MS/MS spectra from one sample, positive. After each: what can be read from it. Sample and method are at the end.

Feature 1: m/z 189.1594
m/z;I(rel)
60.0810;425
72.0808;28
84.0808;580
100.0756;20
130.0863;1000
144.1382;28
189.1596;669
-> The ion is C9H21N2O2+. Likely class: Carboxylic acids and derivatives. Estimated probability 1.00. It comes off at 0.6 min.
Fragment ions: 189.1596 C9H21N2O2+ precursor; 130.0863 C6H12NO2+ (C3H9N lost); 84.0808 C5H10N+ (C4H11NO2 lost); 60.0810 C3H10N+ (C6H11NO2 lost)

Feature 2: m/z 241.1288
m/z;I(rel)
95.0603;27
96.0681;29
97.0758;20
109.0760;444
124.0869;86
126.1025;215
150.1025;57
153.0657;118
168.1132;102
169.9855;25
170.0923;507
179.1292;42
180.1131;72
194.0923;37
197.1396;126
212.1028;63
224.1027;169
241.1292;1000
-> Anserine, C10H16N4O3, [M+H]+, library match (level 2). SMILES Cn1cncc1CC(NC(=O)CCN)C(=O)O. It comes off at 0.6 min.
Fragment ions: 241.1292 C10H17N4O3+ precursor; 224.1027 C10H14N3O3+ (NH3 lost); 212.1028 C9H14N3O3+ (CH3N lost); 197.1396 C9H17N4O+ (CO2 lost); 194.0923 C9H12N3O2+ (CH5NO lost); 180.1131 C9H14N3O+ (CH3NO2 lost); 179.1292 C9H15N4+ (CH2O3 lost); 170.0923 C7H12N3O2+ from *NC(Cc1cncn1C)C(=O)O; 168.1132 C8H14N3O+ (C2H3NO2 lost); 153.0657 C7H9N2O2+ from *C(Cc1cncn1C)C(=O)O; 150.1025 C8H12N3+ (C2H5NO3 lost); 126.1025 C6H12N3+ (C4H5NO3 lost); 124.0869 C6H10N3+ (C4H7NO3 lost); 109.0760 C6H9N2+ (C4H8N2O3 lost); 97.0758 C5H9N2+ from *Cc1cncn1C; 95.0603 C5H7N2+ from *Cc1cncn1C

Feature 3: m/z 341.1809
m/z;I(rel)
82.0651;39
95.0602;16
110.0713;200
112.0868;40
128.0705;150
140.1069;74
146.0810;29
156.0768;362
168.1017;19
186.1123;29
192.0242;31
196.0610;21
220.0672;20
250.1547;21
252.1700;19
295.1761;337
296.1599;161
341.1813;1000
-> C15H25N4O5+; most likely C15H24N4O5 as [M+H]+. No structure assigned. Estimated probability 0.94. It comes off at 0.6 min.
Fragment ions: 341.1813 C15H25N4O5+ precursor; 296.1599 C14H22N3O4+ (CH3NO lost); 295.1761 C14H23N4O3+ (CH2O2 lost); 252.1700 C13H22N3O2+ (C2H3NO3 lost); 250.1547 C13H20N3O2+ (C2H5NO3 lost); 196.0610 C9H10NO4+ (C6H15N3O lost); 186.1123 C9H16NO3+ (C6H9N3O2 lost); 168.1017 C9H14NO2+ (C6H11N3O3 lost); 156.0768 C6H10N3O2+ (C9H15NO3 lost); 146.0810 C6H12NO3+ (C9H13N3O2 lost); 140.1069 C8H14NO+; 128.0705 C6H10NO2+; 112.0868 C5H10N3+; 110.0713 C5H8N3+; 95.0602 C5H7N2+; 82.0651 C5H8N+

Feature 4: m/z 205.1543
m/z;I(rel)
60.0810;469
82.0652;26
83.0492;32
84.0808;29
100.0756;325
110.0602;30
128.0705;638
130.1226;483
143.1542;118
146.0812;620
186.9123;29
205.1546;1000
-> The ion is C9H21N2O3+. Likely class: Carboxylic acids and derivatives. Estimated probability 0.99. It comes off at 0.6 min.
Fragment ions: 205.1546 C9H21N2O3+ precursor; 146.0812 C6H12NO3+ (C3H9N lost); 143.1542 C8H19N2+ (CH2O3 lost); 130.1226 C7H16NO+ (C2H5NO2 lost); 128.0705 C6H10NO2+ (C3H11NO lost); 110.0602 C6H8NO+ (C3H13NO2 lost); 100.0756 C5H10NO+ (C4H11NO2 lost); 84.0808 C5H10N+ (C4H11NO3 lost); 83.0492 C5H7O+ (C4H14N2O2 lost); 82.0652 C5H8N+ (C4H13NO3 lost); 60.0810 C3H10N+ (C6H11NO3 lost)
Chance of each structure for C9H20N2O3 [M+H]+: 3-Hydroxy-N6,N6,N6-trimethyl-lysine, C[N+](C)(C)CCCC(O)C(N)C(=O)[O-]: 0.38; not listed: 0.62

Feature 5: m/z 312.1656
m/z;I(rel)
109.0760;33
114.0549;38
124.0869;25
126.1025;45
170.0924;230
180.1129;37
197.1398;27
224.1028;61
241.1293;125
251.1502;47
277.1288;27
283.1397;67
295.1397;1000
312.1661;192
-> C13H22N5O4+; most likely C13H21N5O4 as [M+H]+. No structure assigned. Likely class: Peptidomimetics. Estimated probability 0.99. It comes off at 0.7 min.
Fragment ions: 312.1661 C13H22N5O4+ precursor; 295.1397 C13H19N4O4+ (NH3 lost); 283.1397 C12H19N4O4+ (CH3N lost); 251.1502 C12H19N4O2+ (CH3NO2 lost); 241.1293 C10H17N4O3+ (C3H5NO lost); 224.1028 C10H14N3O3+ (C3H8N2O lost); 170.0924 C7H12N3O2+ (C6H10N2O2 lost); 126.1025 C6H12N3+ (C7H10N2O4 lost)
Chance of each structure for C13H21N5O4 [M+H]+: Cn1cncc1CC(NC(=O)CCNC(=O)CCN)C(=O)O (in silico): 0.21; not listed: 0.79

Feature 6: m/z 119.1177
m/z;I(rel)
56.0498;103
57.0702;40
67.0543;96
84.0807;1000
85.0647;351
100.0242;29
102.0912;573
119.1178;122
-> C5H15N2O+; most likely C5H14N2O as [M+H]+. No structure assigned. Estimated probability 0.80. It comes off at 0.6 min.
Fragment ions: 119.1178 C5H15N2O+ precursor; 102.0912 C5H12NO+ (NH3 lost); 84.0807 C5H10N+ (H2O + NH3 lost); 57.0702 C4H9+ (CH6N2O lost); 56.0498 C3H6N+ (C2H9NO lost)
Chance of each structure for C5H14N2O [M+H]+: 3-Hydroxycadaverine, NCCC(O)CCN: 0.10; 1,4-diaminopentan-3-ol, CC(N)C(O)CCN: 0.04; not listed: 0.86

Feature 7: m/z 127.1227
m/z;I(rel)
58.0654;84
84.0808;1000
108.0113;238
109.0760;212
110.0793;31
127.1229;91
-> The ion is C7H15N2+. Estimated probability 0.99. It comes off at 0.6 min.
Fragment ions: 127.1229 C7H15N2+ precursor; 84.0808 C5H10N+ (C2H5N lost); 58.0654 C3H8N+ (C4H7N lost)

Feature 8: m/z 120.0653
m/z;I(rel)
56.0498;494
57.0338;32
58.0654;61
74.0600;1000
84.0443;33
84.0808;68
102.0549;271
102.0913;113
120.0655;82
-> C4H10NO3+; most likely C4H9NO3 as [M+H]+. No structure assigned. Likely class: Carboxylic acids and derivatives. Estimated probability 0.99. It comes off at 0.6 min.
Fragment ions: 120.0655 C4H10NO3+ precursor; 102.0549 C4H8NO2+ (H2O lost); 74.0600 C3H8NO+ (CH2O2 lost); 58.0654 C3H8N+ (CH2O3 lost); 56.0498 C3H6N+ (CH2O2 + H2O lost)
Chance of each structure for C4H9NO3 [M+H]+: threonine, CC(O)C(N)C(=O)O: 0.16; not listed: 0.84

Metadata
Sample origin: Panthera tigris
Acquired on: Q Exactive
Sample: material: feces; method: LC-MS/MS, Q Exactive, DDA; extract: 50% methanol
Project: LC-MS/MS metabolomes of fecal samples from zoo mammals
